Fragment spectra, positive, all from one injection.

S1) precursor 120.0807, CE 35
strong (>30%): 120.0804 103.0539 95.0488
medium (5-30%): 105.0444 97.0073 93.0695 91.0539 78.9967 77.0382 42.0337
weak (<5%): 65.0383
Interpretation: Composition C8H10N+; not identified further. May be an in-source fragment. Confidence 1.00. RT = 6.7 min.
Peak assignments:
120.0804 C8H10N+ precursor
103.0539 C8H7+ (loss of NH3)
93.0695 C7H9+ (loss of HCN)
91.0539 C7H7+ (loss of CH3N)
77.0382 C6H5+ (loss of C2H5N)
65.0383 C5H5+ (loss of C3H5N)
42.0337 C2H4N+ (loss of C6H6)

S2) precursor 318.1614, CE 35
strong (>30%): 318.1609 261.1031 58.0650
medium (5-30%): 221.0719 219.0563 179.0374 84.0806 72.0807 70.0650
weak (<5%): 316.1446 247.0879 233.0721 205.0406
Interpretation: Composition C17H21FN3O2+; not identified further. Likely class: Quinolines and derivatives. May be an in-source fragment. Confidence 0.99. RT = 6.3 min.
Peak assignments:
318.1609 C17H21FN3O2+ precursor
261.1031 C14H14FN2O2+ (loss of C3H7N)
247.0879 C13H12FN2O2+ (loss of C4H9N)
233.0721 C12H10FN2O2+ (loss of C5H11N)
221.0719 C11H10FN2O2+ (loss of C6H11N)
219.0563 C11H8FN2O2+ (loss of C6H13N)
205.0406 C10H6FN2O2+
84.0806 C5H10N+
72.0807 C4H10N+
70.0650 C4H8N+
58.0650 C3H8N+

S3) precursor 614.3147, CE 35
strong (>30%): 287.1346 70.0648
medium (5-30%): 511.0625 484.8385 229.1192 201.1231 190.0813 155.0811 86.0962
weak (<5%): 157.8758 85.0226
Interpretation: C26H44N7O10+; most likely C26H43N7O10 as [M+H]+. No structure assigned. Likely class: Carboxylic acids and derivatives. Confidence 0.97. RT = 6.2 min.
Peak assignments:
287.1346 C11H19N4O5+
229.1192 C11H13N6+
201.1231 C9H17N2O3+
190.0813 C6H12N3O4+
155.0811 C7H11N2O2+
86.0962 C5H12N+
70.0648 C4H8N+

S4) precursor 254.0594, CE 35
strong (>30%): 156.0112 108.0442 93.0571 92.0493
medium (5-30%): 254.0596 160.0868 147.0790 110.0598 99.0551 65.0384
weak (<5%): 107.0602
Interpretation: Composition C10H12N3O3S+; not identified further. Likely class: Benzene and substituted derivatives. Confidence 1.00. RT = 6.6 min.
Peak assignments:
254.0596 C10H12N3O3S+ precursor
160.0868 C9H10N3+ (loss of CH2O3S)
156.0112 C6H6NO2S+ (loss of C4H6N2O)
110.0598 C6H8NO+
108.0442 C6H6NO+
107.0602 C6H7N2+
99.0551 C4H7N2O+
93.0571 C6H7N+•
92.0493 C6H6N+
65.0384 C5H5+

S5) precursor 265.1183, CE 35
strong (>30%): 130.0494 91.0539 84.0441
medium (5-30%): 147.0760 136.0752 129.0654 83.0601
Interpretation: [M+H]+ of Phenylacetylglutamine (C13H16N2O4); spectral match. c1cccc(CC(O)=NC(CCC(=N)O)C(=O)O)c1. (Organic acids and derivatives / Carboxylic acids and derivatives). RT = 6.4 min.
Peak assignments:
147.0760 C5H11N2O3+
136.0752 C8H10NO+ (piece *N=C(O)Cc1ccccc1)
130.0494 C5H8NO3+ (piece *C(CCC(=N)O)C(=O)O)
129.0654 C5H9N2O2+
91.0539 C7H7+ benzyl/tropylium
84.0441 C4H6NO+
83.0601 C4H7N2+

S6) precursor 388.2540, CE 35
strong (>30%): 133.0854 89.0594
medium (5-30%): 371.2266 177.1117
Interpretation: [M+NH4]+ of C16H34O9: Octaethylene glycol, OCCOCCOCCOCCOCCOCCOCCOCCO, or an isomer much like it. Likely class: Organooxygen compounds. Confidence 0.91. RT = 6.4 min.
Possible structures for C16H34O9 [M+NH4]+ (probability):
Octaethylene glycol, OCCOCCOCCOCCOCCOCCOCCOCCO (0.44)
none of these (0.56)
Peak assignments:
371.2266 C16H35O9+ (loss of NH3)
177.1117 C8H17O4+
133.0854 C6H13O3+
89.0594 C4H9O2+

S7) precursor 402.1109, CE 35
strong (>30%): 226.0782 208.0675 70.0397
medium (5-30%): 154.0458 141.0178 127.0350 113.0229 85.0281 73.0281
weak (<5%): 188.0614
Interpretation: C16H18F2N3O7+; most likely C16H17F2N3O7 as [M+H]+. No structure assigned. Likely class: Organooxygen compounds. Confidence 0.96. RT = 6.6 min.
Possible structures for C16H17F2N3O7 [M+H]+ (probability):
O=C(O)C1OC(OC(Cn2cncn2)c2ccc(F)cc2F)C(O)C(O)C1O (in silico) (0.22)
none of these (0.78)
Peak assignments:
226.0782 C10H10F2N3O+
208.0675 C10H8F2N3+
188.0614 C10H7FN3+
141.0178 C6H5O4+
113.0229 C5H5O3+
85.0281 C4H5O2+
73.0281 C3H5O2+

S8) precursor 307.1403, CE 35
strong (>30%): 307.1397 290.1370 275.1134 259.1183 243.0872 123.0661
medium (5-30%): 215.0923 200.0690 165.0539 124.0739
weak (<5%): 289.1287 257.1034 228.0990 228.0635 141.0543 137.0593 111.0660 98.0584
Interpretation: C14H19N4O4+; most likely C14H18N4O4 as [M+H]+. No structure assigned. Likely class: Phenol ethers. Confidence 0.95. RT = 6.3 min.
Possible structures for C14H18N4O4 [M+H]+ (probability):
COc1cc(Cc2cnc(=N)n(O)c2N)cc(OC)c1OC (0.30)
COc1cc(Cc2cn(O)c(=N)nc2N)cc(OC)c1OC (0.10)
COc1cc(Cc2cnc(N)nc2NO)cc(OC)c1OC (0.05)
COc1cc(OC)c(OC)cc1Cc1cnc(=N)n(O)c1N (in silico) (0.05)
COc1ccc(Cc2cnc(=N)n(O)c2N)c(OC)c1OC (0.04)
none of these (0.46)
Peak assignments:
307.1397 C14H19N4O4+ precursor
290.1370 C14H18N4O3+•
289.1287 C14H17N4O3+ (loss of H2O)
275.1134 C13H15N4O3+ (loss of CH4O)
259.1183 C13H15N4O2+ (loss of CH4O2)
257.1034 C13H13N4O2+ (loss of CH6O2)
243.0872 C12H11N4O2+ (loss of C2H8O2)
215.0923 C11H11N4O+ (loss of C3H8O3)
165.0539 C9H9O3+
141.0543 C7H9O3+
137.0593 C8H9O2+
124.0739 C5H8N4+•
123.0661 C5H7N4+
111.0660 C4H7N4+

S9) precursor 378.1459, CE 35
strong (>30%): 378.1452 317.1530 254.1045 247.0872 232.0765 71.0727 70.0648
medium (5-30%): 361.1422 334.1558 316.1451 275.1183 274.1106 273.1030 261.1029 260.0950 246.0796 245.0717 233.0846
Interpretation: Tentative: Levofloxacin N-oxide (C18H20FN3O5, [M+H]+), CC1COc2c(N3CC[N+](C)([O-])CC3)c(F)cc3c(=O)c(C(=O)O)cn1c23, or a close isomer. RT = 6.5 min.
Peak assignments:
378.1452 C18H21FN3O5+ precursor
361.1422 C18H20FN3O4+•
334.1558 C17H21FN3O3+ (loss of CO2)
317.1530 C17H20FN3O2+•
316.1451 C17H19FN3O2+ (loss of CH2O3)
275.1183 C15H16FN2O2+
273.1030 C15H14FN2O2+
261.1029 C14H14FN2O2+
260.0950 C14H13FN2O2+•
247.0872 C13H12FN2O2+
246.0796 C13H11FN2O2+•
245.0717 C13H10FN2O2+
232.0765 C13H11FNO2+
70.0648 C4H8N+

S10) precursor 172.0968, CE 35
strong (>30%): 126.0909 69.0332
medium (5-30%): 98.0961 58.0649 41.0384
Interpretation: Neutral formula C8H13NO3 ([M+H]+); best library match Levetiracetam acid, SMILES CCC(C(=O)O)N1CCCC1=O. RT = 6.4 min.
Peak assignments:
126.0909 C7H12NO+ (loss of CH2O2)
98.0961 C6H12N+ (loss of C2H2O3)
69.0332 C4H5O+
58.0649 C3H8N+
41.0384 C3H5+

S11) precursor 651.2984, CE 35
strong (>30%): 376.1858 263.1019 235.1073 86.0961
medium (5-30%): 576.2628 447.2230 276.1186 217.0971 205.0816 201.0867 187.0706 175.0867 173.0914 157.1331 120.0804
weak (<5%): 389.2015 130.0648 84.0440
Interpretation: C29H43N6O11+; most likely C29H42N6O11 as [M+H]+. No structure assigned. Likely class: Polypeptides. Confidence 0.99. RT = 6.6 min.
Possible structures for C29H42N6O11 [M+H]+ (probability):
CC(C)CC(NC(=O)C(Cc1ccccc1)NC(=O)C(N)CC(=O)O)C(=O)NC(C)C(=O)NC(CCC(=O)O)C(=O)NCC(=O)O (in silico) (0.14)
none of these (0.86)
Peak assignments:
447.2230 C22H31N4O6+
376.1858 C19H26N3O5+
276.1186 C10H18N3O6+
263.1019 C13H15N2O4+
235.1073 C12H15N2O3+
217.0971 C12H13N2O2+
205.0816 C7H13N2O5+
201.0867 C8H13N2O4+
187.0706 C7H11N2O4+
175.0867 C10H11N2O+
173.0914 C7H13N2O3+
157.1331 C8H17N2O+
130.0648 C9H8N+
120.0804 C8H10N+
86.0961 C5H12N+
84.0440 C4H6NO+

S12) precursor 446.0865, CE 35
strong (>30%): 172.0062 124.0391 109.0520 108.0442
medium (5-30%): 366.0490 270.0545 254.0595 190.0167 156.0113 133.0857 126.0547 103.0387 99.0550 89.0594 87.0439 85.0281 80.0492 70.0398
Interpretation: C16H20N3O10S+; most likely C16H19N3O10S as [M+H]+. No structure assigned. Confidence 0.99. RT = 6.5 min.
Possible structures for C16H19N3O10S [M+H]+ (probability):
Cc1cc(NS(=O)(=O)c2ccc(NOC3OC(C(=O)O)C(O)C(O)C3O)cc2)no1 (0.21)
Cc1cc(NS(=O)(=O)c2ccc(N)c(OC3OC(C(=O)O)C(O)C(O)C3O)c2)no1 (in silico) (0.13)
none of these (0.66)
Peak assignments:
270.0545 C12H14O5S+•
190.0167 C6H8NO4S+
172.0062 C6H6NO3S+
156.0113 C6H6NO2S+
133.0857 C6H13O3+
126.0547 C6H8NO2+
124.0391 C6H6NO2+
109.0520 C6H7NO+•
108.0442 C6H6NO+
103.0387 C4H7O3+
99.0550 C4H7N2O+
89.0594 C4H9O2+
87.0439 C4H7O2+
85.0281 C4H5O2+
80.0492 C5H6N+

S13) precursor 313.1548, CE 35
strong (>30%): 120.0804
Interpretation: [M+H]+ of C18H20N2O3: Phe-Phe, NC(Cc1ccccc1)C(=O)NC(Cc1ccccc1)C(=O)O, or an isomer much like it. Likely class: Carboxylic acids and derivatives. Confidence 0.96. RT = 6.7 min.
Possible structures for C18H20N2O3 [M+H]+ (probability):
Phe-Phe, NC(Cc1ccccc1)C(=O)NC(Cc1ccccc1)C(=O)O (0.96)
none of these (0.04)
Peak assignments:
120.0804 C8H10N+

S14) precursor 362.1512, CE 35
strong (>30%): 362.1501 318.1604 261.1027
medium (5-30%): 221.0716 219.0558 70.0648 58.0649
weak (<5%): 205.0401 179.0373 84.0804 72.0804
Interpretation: [M+H]+ of Levofloxacin (C18H20FN3O4); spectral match. CC1COc2c(N3CCN(C)CC3)c(F)cc3c(=O)c(C(=O)O)cn1c23. (Quinolines and derivatives). RT = 6.3 min.
Peak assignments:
362.1501 C18H21FN3O4+ precursor
318.1604 C17H21FN3O2+ (loss of CO2)
261.1027 C14H14FN2O2+
221.0716 C11H10FN2O2+
219.0558 C11H8FN2O2+
205.0401 C10H6FN2O2+
84.0804 C5H10N+
72.0804 C4H10N+
70.0648 C4H8N+
58.0649 C3H8N+

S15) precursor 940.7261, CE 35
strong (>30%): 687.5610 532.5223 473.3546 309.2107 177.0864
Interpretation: No confident match or formula. RT = 6.4 min

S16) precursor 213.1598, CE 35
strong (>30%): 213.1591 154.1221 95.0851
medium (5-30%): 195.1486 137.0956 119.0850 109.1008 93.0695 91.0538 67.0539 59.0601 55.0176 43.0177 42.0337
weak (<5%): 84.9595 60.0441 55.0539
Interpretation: Composition C11H21N2O2+; not identified further. Confidence 0.99. RT = 6.3 min.
Peak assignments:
213.1591 C11H21N2O2+ precursor
195.1486 C11H19N2O+ (loss of H2O)
154.1221 C9H16NO+ (loss of C2H5NO)
137.0956 C9H13O+ (loss of C2H8N2O)
119.0850 C9H11+ (loss of C2H10N2O2)
109.1008 C8H13+
95.0851 C7H11+
93.0695 C7H9+
91.0538 C7H7+
67.0539 C5H7+
60.0441 C2H6NO+
59.0601 C2H7N2+
55.0539 C4H7+
55.0176 C3H3O+
43.0177 C2H3O+
42.0337 C2H4N+

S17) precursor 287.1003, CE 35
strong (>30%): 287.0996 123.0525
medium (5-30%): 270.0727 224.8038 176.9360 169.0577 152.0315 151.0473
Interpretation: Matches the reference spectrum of Phenylacetylglutamine. Formula C13H16N2O4, ion [M+Na]+, structure N=C(O)CCC(N=C(O)Cc1ccccc1)C(=O)O. Belongs to Organic acids and derivatives / Carboxylic acids and derivatives. RT = 6.4 min.
Peak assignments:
287.0996 C13H16N2NaO4+ precursor
270.0727 C13H13NNaO4+ (loss of NH3)
169.0577 C5H10N2NaO3+
152.0315 C5H7NNaO3+
151.0473 C5H8N2NaO2+
123.0525 C4H8N2NaO+

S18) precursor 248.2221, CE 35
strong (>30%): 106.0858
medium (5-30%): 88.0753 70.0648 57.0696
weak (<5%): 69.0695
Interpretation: Composition C13H30NO3+; not identified further. Likely class: Organonitrogen compounds. Confidence 0.99. RT = 6.4 min.
Peak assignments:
106.0858 C4H12NO2+
88.0753 C4H10NO+
70.0648 C4H8N+
69.0695 C5H9+
57.0696 C4H9+

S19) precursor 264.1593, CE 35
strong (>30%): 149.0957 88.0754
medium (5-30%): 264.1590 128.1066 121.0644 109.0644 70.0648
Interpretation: Composition C15H22NO3+; not identified further. Likely class: Organooxygen compounds. Confidence 1.00. RT = 6.7 min.
Peak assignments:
264.1590 C15H22NO3+ precursor
149.0957 C10H13O+
128.1066 C7H14NO+
121.0644 C8H9O+
109.0644 C7H9O+
88.0754 C4H10NO+
70.0648 C4H8N+

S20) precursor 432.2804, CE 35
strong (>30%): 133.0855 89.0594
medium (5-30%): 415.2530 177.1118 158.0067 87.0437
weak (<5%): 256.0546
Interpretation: [M+NH4]+ of C18H38O10: Nonaethylene glycol, OCCOCCOCCOCCOCCOCCOCCOCCOCCO, or an isomer much like it. Likely class: Organooxygen compounds. Confidence 0.94. RT = 6.5 min.
Possible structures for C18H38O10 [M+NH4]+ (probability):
Nonaethylene glycol, OCCOCCOCCOCCOCCOCCOCCOCCOCCO (0.50)
none of these (0.50)
Peak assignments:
415.2530 C18H39O10+ (loss of NH3)
177.1118 C8H17O4+
133.0855 C6H13O3+
89.0594 C4H9O2+
87.0437 C4H7O2+

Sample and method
Species: Homo sapiens
Mass spectrometer: Thermo Orbitrap Fusion Lumos Tribrid
Method: reversed-phase positive
Material: bone marrow serum
Treatment: CD19 CAR T cell therapy
Time: day 28 after CAR T infusion
Clinical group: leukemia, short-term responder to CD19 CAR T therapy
Run details: outcome: Short term responders
Dataset: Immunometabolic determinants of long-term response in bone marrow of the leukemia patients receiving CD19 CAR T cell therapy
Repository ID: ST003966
